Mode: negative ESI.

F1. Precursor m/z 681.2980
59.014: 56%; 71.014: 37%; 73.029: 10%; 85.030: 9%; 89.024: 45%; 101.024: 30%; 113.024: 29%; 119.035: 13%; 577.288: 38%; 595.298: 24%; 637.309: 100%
Composition C30H49O17-; not identified further. Confidence 0.93. CE 27.5.
Assigned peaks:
- 59.014: C2H3O2-
- 71.014: C3H3O2-
- 73.029: C3H5O2-
- 85.030: C4H5O2-
- 89.024: C3H5O3-
- 101.024: C4H5O3-
- 113.024: C5H5O3-
- 119.035: C4H7O4-
- 577.288: C27H45O13-
- 595.298: C27H47O14- (loss of C3H2O3)
- 637.309: C29H49O15- (loss of CO2)

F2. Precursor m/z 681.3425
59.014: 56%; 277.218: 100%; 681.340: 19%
Unknown. CE 27.5.

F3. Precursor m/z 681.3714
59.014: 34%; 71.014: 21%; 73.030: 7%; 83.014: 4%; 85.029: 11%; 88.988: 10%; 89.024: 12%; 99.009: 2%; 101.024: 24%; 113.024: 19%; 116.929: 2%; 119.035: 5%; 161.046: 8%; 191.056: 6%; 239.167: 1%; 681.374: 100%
C32H57O15-; most likely C32H58O15 as [M-H]-. No structure assigned. Confidence 0.92. CE 27.5.
Assigned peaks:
- 59.014: C2H3O2-
- 71.014: C3H3O2-
- 73.030: C3H5O2-
- 83.014: C4H3O2-
- 85.029: C4H5O2-
- 88.988: C2HO4-
- 89.024: C3H5O3-
- 99.009: C4H3O3-
- 101.024: C4H5O3-
- 113.024: C5H5O3-
- 119.035: C4H7O4-
- 161.046: C6H9O5-
- 191.056: C7H11O6-
- 681.374: C32H57O15- (precursor)

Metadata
Study organism: Coptis chinensis
Mass spectrometer: Q Exactive
Study: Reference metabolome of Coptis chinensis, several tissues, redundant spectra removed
